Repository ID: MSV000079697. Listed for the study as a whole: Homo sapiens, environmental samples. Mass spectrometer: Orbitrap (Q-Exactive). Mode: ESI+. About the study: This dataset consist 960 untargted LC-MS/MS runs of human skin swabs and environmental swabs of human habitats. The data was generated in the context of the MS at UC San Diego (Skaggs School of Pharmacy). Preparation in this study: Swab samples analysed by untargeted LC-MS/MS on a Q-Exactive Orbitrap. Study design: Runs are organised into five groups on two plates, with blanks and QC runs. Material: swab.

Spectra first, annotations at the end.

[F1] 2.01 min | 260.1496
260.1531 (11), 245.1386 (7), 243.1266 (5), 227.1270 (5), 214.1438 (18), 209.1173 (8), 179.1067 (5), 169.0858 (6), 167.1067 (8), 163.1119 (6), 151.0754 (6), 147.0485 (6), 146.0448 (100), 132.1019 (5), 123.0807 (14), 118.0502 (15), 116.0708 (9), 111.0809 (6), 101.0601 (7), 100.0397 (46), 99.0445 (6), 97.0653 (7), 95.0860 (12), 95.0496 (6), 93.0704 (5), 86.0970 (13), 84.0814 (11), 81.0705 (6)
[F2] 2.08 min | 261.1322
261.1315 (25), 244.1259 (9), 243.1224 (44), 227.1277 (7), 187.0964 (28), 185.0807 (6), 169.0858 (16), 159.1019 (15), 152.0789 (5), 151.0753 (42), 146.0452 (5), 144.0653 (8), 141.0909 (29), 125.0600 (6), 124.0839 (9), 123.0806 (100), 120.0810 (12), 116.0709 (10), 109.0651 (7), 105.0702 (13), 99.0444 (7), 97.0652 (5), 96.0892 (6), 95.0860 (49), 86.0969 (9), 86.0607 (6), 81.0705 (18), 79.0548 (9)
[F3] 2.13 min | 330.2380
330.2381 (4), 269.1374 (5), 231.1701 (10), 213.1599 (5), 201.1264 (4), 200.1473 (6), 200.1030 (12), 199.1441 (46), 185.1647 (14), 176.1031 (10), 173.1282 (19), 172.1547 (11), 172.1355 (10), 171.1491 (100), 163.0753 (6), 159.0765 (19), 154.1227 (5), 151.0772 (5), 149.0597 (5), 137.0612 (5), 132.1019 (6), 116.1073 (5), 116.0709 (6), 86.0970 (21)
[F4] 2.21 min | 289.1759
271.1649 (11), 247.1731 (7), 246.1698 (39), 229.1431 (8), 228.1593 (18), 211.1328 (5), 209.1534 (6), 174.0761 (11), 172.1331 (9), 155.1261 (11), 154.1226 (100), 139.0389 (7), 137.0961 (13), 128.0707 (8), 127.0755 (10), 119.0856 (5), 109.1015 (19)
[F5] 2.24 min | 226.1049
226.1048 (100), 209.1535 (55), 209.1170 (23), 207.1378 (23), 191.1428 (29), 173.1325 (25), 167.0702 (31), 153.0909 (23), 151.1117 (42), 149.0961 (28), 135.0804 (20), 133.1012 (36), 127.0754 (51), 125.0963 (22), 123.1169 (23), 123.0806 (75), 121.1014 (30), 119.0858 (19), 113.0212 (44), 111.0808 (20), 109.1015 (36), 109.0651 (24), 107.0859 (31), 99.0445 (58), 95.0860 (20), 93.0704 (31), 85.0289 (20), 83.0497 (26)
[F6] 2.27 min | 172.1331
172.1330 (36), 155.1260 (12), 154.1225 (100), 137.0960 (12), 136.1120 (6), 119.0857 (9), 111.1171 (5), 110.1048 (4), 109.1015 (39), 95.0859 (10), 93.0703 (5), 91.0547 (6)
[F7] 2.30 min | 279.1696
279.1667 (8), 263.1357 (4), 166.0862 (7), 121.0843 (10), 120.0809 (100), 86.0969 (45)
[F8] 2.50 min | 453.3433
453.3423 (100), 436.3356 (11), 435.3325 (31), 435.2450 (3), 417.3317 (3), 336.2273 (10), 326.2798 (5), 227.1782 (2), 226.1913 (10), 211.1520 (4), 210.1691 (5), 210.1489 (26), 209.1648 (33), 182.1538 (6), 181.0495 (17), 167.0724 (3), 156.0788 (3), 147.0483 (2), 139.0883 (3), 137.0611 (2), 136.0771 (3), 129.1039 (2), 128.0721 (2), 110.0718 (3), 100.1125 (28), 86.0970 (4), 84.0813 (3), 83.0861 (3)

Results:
F1 (260.1496): Likely formula C12H21NO5 ([M+H]+, ion C12H22NO5+). Likely class: Carboxylic acids and derivatives. Confidence 0.94.
Fragment ions: m/z 81.0705 C6H9+; m/z 84.0814 C5H10N+; m/z 86.0970 C5H12N+; m/z 93.0704 C7H9+; m/z 95.0496 C6H7O+; m/z 95.0860 C7H11+; m/z 97.0653 C6H9O+; m/z 99.0445 C5H7O2+; m/z 100.0397 C4H6NO2+; m/z 101.0601 C5H9O2+; m/z 111.0809 C7H11O+; m/z 116.0708 C5H10NO2+; m/z 118.0502 C4H8NO3+; m/z 123.0807 C8H11O+; m/z 132.1019 C6H14NO2+; m/z 146.0448 C5H8NO4+; m/z 151.0754 C9H11O2+; m/z 163.1119 C11H15O+ (CH7NO4 lost); m/z 167.1067 C10H15O2+ (C2H7NO3 lost); m/z 169.0858 C9H13O3+ (C3H9NO2 lost); m/z 179.1067 C11H15O2+ (CH7NO3 lost); m/z 214.1438 C11H20NO3+ (CH2O2 lost)
F2 (261.1322): C12H21O6+ fits the precursor and fragments; [M+H]+ of C12H20O6. Structure not assigned.
Fragment ions: m/z 79.0548 C6H7+; m/z 81.0705 C6H9+; m/z 95.0860 C7H11+; m/z 97.0652 C6H9O+; m/z 99.0444 C5H7O2+; m/z 105.0702 C8H9+; m/z 109.0651 C7H9O+; m/z 123.0806 C8H11O+; m/z 125.0600 C7H9O2+; m/z 141.0909 C8H13O2+; m/z 151.0753 C9H11O2+; m/z 159.1019 C8H15O3+; m/z 169.0858 C9H13O3+ (C3H8O3 lost); m/z 185.0807 C9H13O4+ (C3H8O2 lost); m/z 187.0964 C9H15O4+ (C3H6O2 lost); m/z 243.1224 C12H19O5+ (H2O lost); m/z 261.1315 precursor
F3 (330.2380): Likely formula C16H31N3O4 ([M+H]+, ion C16H32N3O4+). Confidence 0.92.
Fragment ions: m/z 86.0970 C5H12N+; m/z 116.0709 C5H10NO2+; m/z 116.1073 C6H14NO+; m/z 132.1019 C6H14NO2+; m/z 149.0597 C9H9O2+; m/z 154.1227 C9H16NO+; m/z 159.0765 C6H11N2O3+; m/z 163.0753 C10H11O2+; m/z 171.1491 C9H19N2O+; m/z 173.1282 C8H17N2O2+; m/z 176.1031 C6H14N3O3+; m/z 185.1647 C10H21N2O+; m/z 199.1441 C10H19N2O2+; m/z 200.1030 C8H14N3O3+; m/z 213.1599 C11H21N2O2+; m/z 231.1701 C11H23N2O3+ (C5H9NO lost); m/z 330.2381 precursor
F4 (289.1759): Likely formula C13H24N2O5 ([M+H]+, ion C13H25N2O5+).
Fragment ions: m/z 109.1015 C8H13+; m/z 119.0856 C9H11+; m/z 127.0755 C7H11O2+; m/z 128.0707 C6H10NO2+; m/z 137.0961 C9H13O+; m/z 139.0389 C7H7O3+; m/z 154.1226 C9H16NO+; m/z 172.1331 C9H18NO2+; m/z 174.0761 C7H12NO4+; m/z 211.1328 C12H19O3+ (CH6N2O2 lost); m/z 228.1593 C12H22NO3+ (CH3NO2 lost); m/z 229.1431 C12H21O4+ (CH4N2O lost); m/z 246.1698 C12H24NO4+ (HNCO lost); m/z 271.1649 C13H23N2O4+ (H2O lost)
F5 (226.1049): Likely formula C9H17NO4 ([M+Na]+, ion C9H17NNaO4+). Likely class: Carboxylic acids and derivatives. This ion alone may not settle the call. Confidence 0.91.
Fragment ions: m/z 83.0497 C5H7O+; m/z 85.0289 C4H5O2+; m/z 93.0704 C7H9+; m/z 95.0860 C7H11+; m/z 99.0445 C5H7O2+; m/z 107.0859 C8H11+; m/z 109.0651 C7H9O+; m/z 109.1015 C8H13+; m/z 111.0808 C7H11O+; m/z 113.0212 C3H6NaO3+; m/z 119.0858 C9H11+; m/z 121.1014 C9H13+; m/z 123.0806 C8H11O+; m/z 123.1169 C9H15+; m/z 125.0963 C8H13O+; m/z 127.0754 C7H11O2+ (C2H6NNaO2 lost); m/z 135.0804 C9H11O+ (H6NNaO3 lost); m/z 153.0909 C9H13O2+ (H4NNaO2 lost); m/z 167.0702 C9H11O3+ (H6NNaO lost); m/z 226.1048 precursor
F6 (172.1331): Composition C9H18NO2+; not identified further. Confidence 1.00.
Fragment ions: m/z 91.0547 C7H7+ (C2H11NO2 lost); m/z 93.0703 C7H9+ (C2H9NO2 lost); m/z 95.0859 C7H11+ (C2H7NO2 lost); m/z 109.1015 C8H13+ (CH5NO2 lost); m/z 111.1171 C8H15+ (CH3NO2 lost); m/z 119.0857 C9H11+ (2 H2O + NH3 lost); m/z 136.1120 C9H14N+ (2 H2O lost); m/z 137.0960 C9H13O+ (H2O + NH3 lost); m/z 154.1225 C9H16NO+ (H2O lost); m/z 172.1330 precursor
F7 (279.1696): C15H22N2O3, seen as [M+H]+. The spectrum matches H-Phe-Leu-OH, CC(C)CC(NC(=O)C(N)Cc1ccccc1)C(=O)O (MSI level 2). The spectrum does not separate it from Phenylalanylisoleucine (CCC(C)C(NC(=O)C(N)Cc1ccccc1)C(=O)O).
Fragment ions: m/z 86.0969 C5H12N+; m/z 120.0809 C8H10N+
F8 (453.3433): Composition C24H45N4O4+; not identified further. Confidence 1.00.
Fragment ions: m/z 83.0861 C6H11+; m/z 84.0813 C5H10N+; m/z 86.0970 C5H12N+; m/z 100.1125 C6H14N+; m/z 110.0718 C5H8N3+; m/z 181.0495 C9H9O4+; m/z 182.1538 C11H20NO+; m/z 209.1648 C12H21N2O+; m/z 210.1489 C12H20NO2+; m/z 226.1913 C12H24N3O+; m/z 326.2798 C18H36N3O2+; m/z 336.2273 C18H30N3O3+; m/z 435.3325 C24H43N4O3+ (H2O lost); m/z 453.3423 precursor
